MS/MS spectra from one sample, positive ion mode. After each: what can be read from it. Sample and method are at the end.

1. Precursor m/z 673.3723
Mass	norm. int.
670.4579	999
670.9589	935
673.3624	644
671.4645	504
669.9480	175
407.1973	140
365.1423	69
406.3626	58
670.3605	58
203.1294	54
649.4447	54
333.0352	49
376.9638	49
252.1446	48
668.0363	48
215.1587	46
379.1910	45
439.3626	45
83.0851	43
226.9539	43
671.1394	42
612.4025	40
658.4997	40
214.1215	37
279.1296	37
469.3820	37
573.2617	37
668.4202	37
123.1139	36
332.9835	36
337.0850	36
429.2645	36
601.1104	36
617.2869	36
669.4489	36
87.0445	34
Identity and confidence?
Unassigned. Observed at 7.9 min.

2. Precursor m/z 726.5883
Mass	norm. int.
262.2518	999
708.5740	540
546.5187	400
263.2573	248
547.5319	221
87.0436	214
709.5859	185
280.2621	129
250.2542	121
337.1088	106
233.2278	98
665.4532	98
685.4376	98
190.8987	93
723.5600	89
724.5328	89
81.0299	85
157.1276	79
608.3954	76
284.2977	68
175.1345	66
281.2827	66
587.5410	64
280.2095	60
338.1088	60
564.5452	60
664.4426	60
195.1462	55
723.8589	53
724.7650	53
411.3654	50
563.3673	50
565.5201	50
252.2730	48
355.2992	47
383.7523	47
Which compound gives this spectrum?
C42H80NO8+; most likely C42H79NO8 as [M+H]+. No structure assigned. Observed at 9.3 min.
Peak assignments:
709.5859: C42H79NO7+•
708.5740: C42H78NO7+ loss of H2O
587.5410: C39H71O3+ loss of C3H9NO5
565.5201: C36H69O4+ loss of C6H11NO4
355.2992: C25H39O+
281.2827: C19H37O+
280.2621: C18H34NO+
262.2518: C18H32N+
87.0436: C4H7O2+

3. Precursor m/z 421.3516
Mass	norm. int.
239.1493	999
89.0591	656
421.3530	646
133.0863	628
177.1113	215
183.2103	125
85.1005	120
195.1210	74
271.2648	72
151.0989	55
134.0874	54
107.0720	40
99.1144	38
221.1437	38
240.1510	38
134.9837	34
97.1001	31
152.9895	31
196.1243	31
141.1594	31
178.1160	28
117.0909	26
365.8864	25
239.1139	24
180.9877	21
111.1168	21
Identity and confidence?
C23H49O6+; most likely C23H48O6 as [M+H]+. No structure assigned. Observed at 6.8 min.
Peak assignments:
421.3530: precursor
239.1493: C10H23O6+ loss of C13H26
183.2103: C13H27+
85.1005: C6H13+
Candidates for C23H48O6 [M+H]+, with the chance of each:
2-[2-[2-[2-(2-tridecoxyethoxy)ethoxy]ethoxy]ethoxy]ethanol, CCCCCCCCCCCCCOCCOCCOCCOCCOCCO, p=46%
CC(C)CC(C)CC(C)CC(C)COCCOCCOCCOCCOCCO, p=4%
CC(C)CC(C)CCCC(C)CCOCCOCCOCCOCCOCCO, p=3%
other, p=47%

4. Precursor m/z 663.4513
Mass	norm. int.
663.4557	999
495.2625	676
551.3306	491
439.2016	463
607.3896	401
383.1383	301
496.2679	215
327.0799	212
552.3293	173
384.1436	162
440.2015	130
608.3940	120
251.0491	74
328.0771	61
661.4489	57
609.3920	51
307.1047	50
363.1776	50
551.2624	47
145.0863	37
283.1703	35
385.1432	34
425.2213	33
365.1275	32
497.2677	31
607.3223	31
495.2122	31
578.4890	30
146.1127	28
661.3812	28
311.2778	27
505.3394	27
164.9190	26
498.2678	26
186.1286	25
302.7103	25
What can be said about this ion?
[M+H]+, C42H63O4P, CC(C)(C)c1ccc(OP(=O)(Oc2ccc(C(C)(C)C)cc2C(C)(C)C)Oc2ccc(C(C)(C)C)cc2C(C)(C)C)c(C(C)(C)C)c1, Tris(2,4-di-tert-butylphenyl)phosphate [level 2]. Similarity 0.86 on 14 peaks. Observed at 10.3 min.
Peak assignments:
663.4557: precursor
607.3896: C38H56O4P+ loss of C4H8
551.3306: C34H48O4P+ loss of C8H16
495.2625: C30H40O4P+ loss of C12H24
439.2016: C26H32O4P+
383.1383: C22H24O4P+

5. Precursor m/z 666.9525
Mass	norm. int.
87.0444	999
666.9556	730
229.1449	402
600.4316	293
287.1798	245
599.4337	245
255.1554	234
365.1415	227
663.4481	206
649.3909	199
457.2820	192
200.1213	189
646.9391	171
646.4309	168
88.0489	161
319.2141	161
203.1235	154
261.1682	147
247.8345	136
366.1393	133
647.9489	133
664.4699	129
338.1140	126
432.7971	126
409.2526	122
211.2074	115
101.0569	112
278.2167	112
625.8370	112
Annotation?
No annotation. Observed at 8.3 min.

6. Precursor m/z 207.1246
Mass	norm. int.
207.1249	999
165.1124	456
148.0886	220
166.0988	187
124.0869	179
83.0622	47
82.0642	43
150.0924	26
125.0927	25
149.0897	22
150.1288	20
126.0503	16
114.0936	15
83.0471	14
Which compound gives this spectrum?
Composition C10H15N4O+; not identified further. Observed at 9.4 min.
Peak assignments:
207.1249: precursor
165.1124: C8H13N4+ loss of C2H2O
124.0869: C6H10N3+ loss of C4H5NO
82.0642: C5H8N+ loss of C5H7N3O

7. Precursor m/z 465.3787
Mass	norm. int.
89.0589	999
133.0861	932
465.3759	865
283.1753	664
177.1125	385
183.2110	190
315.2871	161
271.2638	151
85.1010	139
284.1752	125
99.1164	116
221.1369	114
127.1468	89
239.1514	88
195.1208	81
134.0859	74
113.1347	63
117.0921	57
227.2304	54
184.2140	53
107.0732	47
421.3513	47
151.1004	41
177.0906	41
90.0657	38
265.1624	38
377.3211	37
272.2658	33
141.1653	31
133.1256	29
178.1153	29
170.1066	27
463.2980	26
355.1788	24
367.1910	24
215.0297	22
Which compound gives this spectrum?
C25H53O7+; most likely C25H52O7 as [M+H]+. No structure assigned. Observed at 6.8 min.
Peak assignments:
465.3759: precursor
421.3513: C23H49O6+ loss of C2H4O
315.2871: C19H39O3+ loss of C6H14O4
283.1753: C12H27O7+ loss of C13H26
271.2638: C17H35O2+ loss of C8H18O5
183.2110: C13H27+
177.0906: C11H13O2+
99.1164: C7H15+
85.1010: C6H13+
Candidates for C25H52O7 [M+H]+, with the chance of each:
CCCCCCCCCCCCCOCCOCCOCCOCCOCCOCCO, p=34%
CC(C)CCCCCCCCCCOCCOCCOCCOCCOCCOCCO, p=13%
other, p=53%

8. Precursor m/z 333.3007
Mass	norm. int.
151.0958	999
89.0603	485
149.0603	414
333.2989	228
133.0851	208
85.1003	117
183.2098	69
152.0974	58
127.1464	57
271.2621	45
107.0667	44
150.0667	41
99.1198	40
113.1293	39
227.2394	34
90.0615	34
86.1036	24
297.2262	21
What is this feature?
Composition C19H41O4+; not identified further. Observed at 6.8 min.
Peak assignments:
333.2989: precursor
271.2621: C17H35O2+ loss of C2H6O2
183.2098: C13H27+ loss of C6H14O4
151.0958: C6H15O4+ loss of C13H26
85.1003: C6H13+

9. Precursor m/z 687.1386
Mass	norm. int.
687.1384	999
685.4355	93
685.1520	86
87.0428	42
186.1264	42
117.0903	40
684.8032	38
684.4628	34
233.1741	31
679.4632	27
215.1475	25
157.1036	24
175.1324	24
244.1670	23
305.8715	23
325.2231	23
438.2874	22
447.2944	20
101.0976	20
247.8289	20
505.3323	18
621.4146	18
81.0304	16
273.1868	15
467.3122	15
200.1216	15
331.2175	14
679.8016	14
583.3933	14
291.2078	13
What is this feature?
Unknown. Observed at 10.2 min.

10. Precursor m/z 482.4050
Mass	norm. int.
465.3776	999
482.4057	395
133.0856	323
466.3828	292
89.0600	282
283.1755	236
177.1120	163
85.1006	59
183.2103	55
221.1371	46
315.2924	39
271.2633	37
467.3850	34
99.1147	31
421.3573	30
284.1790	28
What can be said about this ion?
C25H56NO7+; most likely C25H52O7 as [M+NH4]+. No structure assigned. Observed at 6.7 min.
Peak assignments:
482.4057: precursor
465.3776: C25H53O7+ loss of NH3
283.1755: C12H27O7+ loss of C13H29N
183.2103: C13H27+
85.1006: C6H13+
Candidates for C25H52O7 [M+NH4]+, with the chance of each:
CCCCCCCCCCCCCOCCOCCOCCOCCOCCOCCO, p=33%
CC(C)CCCCCCCCCCOCCOCCOCCOCCOCCOCCO, p=15%
other, p=52%

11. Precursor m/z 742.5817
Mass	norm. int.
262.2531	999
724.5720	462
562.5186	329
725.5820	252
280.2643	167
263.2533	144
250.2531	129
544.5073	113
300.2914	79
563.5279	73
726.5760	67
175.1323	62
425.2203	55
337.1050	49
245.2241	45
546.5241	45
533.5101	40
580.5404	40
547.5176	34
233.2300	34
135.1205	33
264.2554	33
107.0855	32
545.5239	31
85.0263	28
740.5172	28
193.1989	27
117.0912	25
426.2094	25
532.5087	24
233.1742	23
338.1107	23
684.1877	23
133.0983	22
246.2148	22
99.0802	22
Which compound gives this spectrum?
Composition C42H80NO9+; not identified further. Observed at 9.1 min.
Peak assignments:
725.5820: C42H79NO8+•
724.5720: C42H78NO8+ loss of H2O
562.5186: C36H68NO3+ loss of C6H12O6
546.5241: C36H68NO2+ loss of C6H12O7
544.5073: C36H66NO2+ loss of C6H14O7
533.5101: C39H65+
280.2643: C18H34NO+
262.2531: C18H32N+
250.2531: C17H32N+
175.1323: C9H19O3+

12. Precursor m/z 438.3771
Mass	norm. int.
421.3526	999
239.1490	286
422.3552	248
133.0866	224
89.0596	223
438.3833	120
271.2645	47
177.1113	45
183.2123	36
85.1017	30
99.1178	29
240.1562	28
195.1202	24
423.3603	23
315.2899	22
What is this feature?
C23H52NO6+; most likely C23H48O6 as [M+NH4]+. No structure assigned. Observed at 6.8 min.
Peak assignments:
438.3833: precursor
421.3526: C23H49O6+ loss of NH3
239.1490: C10H23O6+ loss of C13H29N
Candidates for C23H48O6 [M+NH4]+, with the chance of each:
2-[2-[2-[2-(2-tridecoxyethoxy)ethoxy]ethoxy]ethoxy]ethanol, CCCCCCCCCCCCCOCCOCCOCCOCCOCCO, p=37%
CCCCCCCCCCC(C)COCCOCCOCCOCCOCCO (in silico), p=3%
other, p=60%

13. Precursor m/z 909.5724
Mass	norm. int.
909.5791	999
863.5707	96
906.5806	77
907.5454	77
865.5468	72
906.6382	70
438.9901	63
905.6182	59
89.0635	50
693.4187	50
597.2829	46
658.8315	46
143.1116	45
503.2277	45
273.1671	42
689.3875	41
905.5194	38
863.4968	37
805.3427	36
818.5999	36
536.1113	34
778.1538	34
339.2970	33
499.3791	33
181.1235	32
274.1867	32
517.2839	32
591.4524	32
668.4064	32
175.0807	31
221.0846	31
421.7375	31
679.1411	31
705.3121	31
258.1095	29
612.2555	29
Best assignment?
Not annotated. Observed at 7.1 min.

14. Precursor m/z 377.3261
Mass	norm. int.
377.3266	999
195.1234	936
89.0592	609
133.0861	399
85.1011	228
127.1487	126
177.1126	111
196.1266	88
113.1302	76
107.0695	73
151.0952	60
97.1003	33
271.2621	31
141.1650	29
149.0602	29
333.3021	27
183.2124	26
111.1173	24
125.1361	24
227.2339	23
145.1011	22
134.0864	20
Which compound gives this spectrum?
C21H45O5+; most likely C21H44O5 as [M+H]+. No structure assigned. Observed at 6.7 min.
Peak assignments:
377.3266: precursor
195.1234: C8H19O5+ loss of C13H26
127.1487: C9H19+
107.0695: C4H11O3+
85.1011: C6H13+
Candidates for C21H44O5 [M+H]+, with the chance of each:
2-[2-[2-(2-tridecoxyethoxy)ethoxy]ethoxy]ethanol, CCCCCCCCCCCCCOCCOCCOCCOCCO, p=43%
2-[2-[2-[2-(11-methyldodecoxy)ethoxy]ethoxy]ethoxy]ethanol, CC(C)CCCCCCCCCCOCCOCCOCCOCCO, p=5%
other, p=52%

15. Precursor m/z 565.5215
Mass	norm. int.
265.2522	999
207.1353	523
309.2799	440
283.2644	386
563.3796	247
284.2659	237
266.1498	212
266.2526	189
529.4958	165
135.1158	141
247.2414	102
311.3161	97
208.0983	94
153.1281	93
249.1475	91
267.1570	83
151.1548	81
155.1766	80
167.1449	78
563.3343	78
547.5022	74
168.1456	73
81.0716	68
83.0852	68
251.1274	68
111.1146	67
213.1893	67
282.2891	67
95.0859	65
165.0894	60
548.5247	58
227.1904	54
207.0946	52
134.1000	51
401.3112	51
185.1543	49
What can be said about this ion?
Composition C36H69O4+; not identified further. Observed at 7.6 min.
Peak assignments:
529.4958: C36H65O2+ loss of 2 H2O
309.2799: C20H37O2+
283.2644: C18H35O2+
265.2522: C18H33O+
247.2414: C18H31+
185.1543: C11H21O2+
153.1281: C10H17O+
135.1158: C10H15+
95.0859: C7H11+
83.0852: C6H11+

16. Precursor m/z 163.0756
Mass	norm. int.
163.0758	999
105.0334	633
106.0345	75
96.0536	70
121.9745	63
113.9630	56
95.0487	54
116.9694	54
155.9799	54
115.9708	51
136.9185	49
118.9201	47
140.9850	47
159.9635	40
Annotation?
C10H11O2+; most likely C10H10O2 as [M+H]+. No structure assigned. Observed at 11.3 min.
Peak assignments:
163.0758: precursor
105.0334: C7H5O+ loss of C3H6O
95.0487: C6H7O+ loss of C4H4O
Candidates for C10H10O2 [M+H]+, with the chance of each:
Allyl benzoate, C=CCOC(=O)c1ccccc1, p=38%
1-(7-methoxycyclohepta-1,3,4,6-tetraen-1-yl)ethanone, COC1=CC=C=CC=C1C(C)=O, p=19%
Benzoylacetone, CC(=O)CC(=O)c1ccccc1, p=17%
other, p=26%

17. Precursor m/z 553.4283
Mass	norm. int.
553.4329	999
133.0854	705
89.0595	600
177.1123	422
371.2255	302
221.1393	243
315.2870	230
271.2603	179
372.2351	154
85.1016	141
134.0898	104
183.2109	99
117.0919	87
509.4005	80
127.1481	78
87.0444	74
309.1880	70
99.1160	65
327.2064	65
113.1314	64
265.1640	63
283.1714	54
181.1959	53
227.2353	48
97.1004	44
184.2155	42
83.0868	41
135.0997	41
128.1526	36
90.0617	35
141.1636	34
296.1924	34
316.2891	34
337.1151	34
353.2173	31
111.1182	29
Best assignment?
C29H61O9+; most likely C29H60O9 as [M+H]+. No structure assigned. Class: Organooxygen compounds. Observed at 6.7 min.
Peak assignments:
553.4329: precursor
371.2255: C16H35O9+ loss of C13H26
353.2173: C16H33O8+
265.1640: C12H25O6+
227.2353: C15H31O+
221.1393: C10H21O5+
183.2109: C13H27+
181.1959: C13H25+
177.1123: C8H17O4+
141.1636: C10H21+
133.0854: C6H13O3+
127.1481: C9H19+
113.1314: C8H17+
99.1160: C7H15+
97.1004: C7H13+
89.0595: C4H9O2+
87.0444: C4H7O2+
85.1016: C6H13+
Candidates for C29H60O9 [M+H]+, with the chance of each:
CCCCCCCCCCCCCOCCOCCOCCOCCOCCOCCOCCOCCO, p=36%
CC(C)CCCCCCCCCCOCCOCCOCCOCCOCCOCCOCCOCCO, p=5%
other, p=59%

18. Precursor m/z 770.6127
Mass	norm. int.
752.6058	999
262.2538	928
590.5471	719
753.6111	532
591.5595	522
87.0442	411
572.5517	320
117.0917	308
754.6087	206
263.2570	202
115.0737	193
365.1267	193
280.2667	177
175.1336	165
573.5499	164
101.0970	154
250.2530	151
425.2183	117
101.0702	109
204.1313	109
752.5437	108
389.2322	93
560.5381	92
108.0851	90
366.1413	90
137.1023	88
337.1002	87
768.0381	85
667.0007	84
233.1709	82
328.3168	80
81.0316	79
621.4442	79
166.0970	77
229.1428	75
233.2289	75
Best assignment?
C44H84NO9+; most likely C44H83NO9 as [M+H]+. No structure assigned. Observed at 9.6 min.
Peak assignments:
753.6111: C44H83NO8+•
752.6058: C44H82NO8+ loss of H2O
590.5471: C38H72NO3+ loss of C6H12O6
573.5499: C38H71NO2+•
572.5517: C39H72O2+•
560.5381: C37H70NO2+
389.2322: C23H33O5+
262.2538: C18H32N+
250.2530: C17H32N+
229.1428: C12H21O4+
175.1336: C9H19O3+
117.0917: C6H13O2+
87.0442: C4H7O2+

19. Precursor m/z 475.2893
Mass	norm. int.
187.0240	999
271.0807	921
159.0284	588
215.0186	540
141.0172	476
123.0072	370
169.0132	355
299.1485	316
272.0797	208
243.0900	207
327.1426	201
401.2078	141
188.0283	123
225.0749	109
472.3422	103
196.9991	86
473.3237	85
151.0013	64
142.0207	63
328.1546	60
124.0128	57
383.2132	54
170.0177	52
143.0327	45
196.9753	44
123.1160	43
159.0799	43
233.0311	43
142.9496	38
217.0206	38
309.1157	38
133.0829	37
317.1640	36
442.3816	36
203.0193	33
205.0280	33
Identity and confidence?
C24H43O9+; most likely C24H42O9 as [M+H]+. No structure assigned. Observed at 6.8 min.
Peak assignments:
299.1485: C15H23O6+ loss of C9H20O3
225.0749: C11H13O5+
215.0186: C8H7O7+
187.0240: C7H7O6+
169.0132: C7H5O5+
159.0799: C11H11O+
159.0284: C6H7O5+
143.0327: C6H7O4+
141.0172: C6H5O4+
123.1160: C9H15+
Candidates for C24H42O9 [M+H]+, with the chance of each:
CCCCOC(=O)CC(C(=O)OCCCC)C(C(=O)OCCCC)C(O)C(=O)OCCCC (in silico), p=15%
other, p=85%

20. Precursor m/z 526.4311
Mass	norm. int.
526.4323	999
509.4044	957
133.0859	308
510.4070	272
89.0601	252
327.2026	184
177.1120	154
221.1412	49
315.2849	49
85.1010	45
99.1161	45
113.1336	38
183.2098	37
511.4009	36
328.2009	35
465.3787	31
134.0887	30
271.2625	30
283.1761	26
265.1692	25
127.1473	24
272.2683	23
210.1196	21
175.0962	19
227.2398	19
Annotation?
C27H60NO8+; most likely C27H56O8 as [M+NH4]+. No structure assigned. Observed at 6.6 min.
Peak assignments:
526.4323: precursor
509.4044: C27H57O8+ loss of NH3
327.2026: C14H31O8+ loss of C13H29N
99.1161: C7H15+
85.1010: C6H13+
Candidates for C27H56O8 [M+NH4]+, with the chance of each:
CCCCCCCCCCCCCOCCOCCOCCOCCOCCOCCOCCO, p=23%
CC(C)CCCCCCCCCCOCCOCCOCCOCCOCCOCCOCCO, p=16%
other, p=61%

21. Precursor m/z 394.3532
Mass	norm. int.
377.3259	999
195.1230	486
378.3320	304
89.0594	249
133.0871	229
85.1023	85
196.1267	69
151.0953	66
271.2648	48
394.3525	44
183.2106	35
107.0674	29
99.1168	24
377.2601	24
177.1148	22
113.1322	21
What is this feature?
C21H48NO5+; most likely C21H44O5 as [M+NH4]+. No structure assigned. Class: Organooxygen compounds. Observed at 6.8 min.
Peak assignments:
394.3525: precursor
377.3259: C21H45O5+ loss of NH3
195.1230: C8H19O5+ loss of C13H29N
151.0953: C6H15O4+
Candidates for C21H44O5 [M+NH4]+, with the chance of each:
2-[2-[2-(2-tridecoxyethoxy)ethoxy]ethoxy]ethanol, CCCCCCCCCCCCCOCCOCCOCCOCCO, p=25%
2-[2-[2-[2-(11-methyldodecoxy)ethoxy]ethoxy]ethoxy]ethanol, CC(C)CCCCCCCCCCOCCOCCOCCOCCO, p=3%
other, p=72%

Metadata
Organism or sample type: Homo sapiens
Mass spectrometer: maXis
Study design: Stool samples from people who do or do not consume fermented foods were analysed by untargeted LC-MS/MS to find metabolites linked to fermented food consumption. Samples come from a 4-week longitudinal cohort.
Sample: material: feces
Dataset: Danone fermentation study
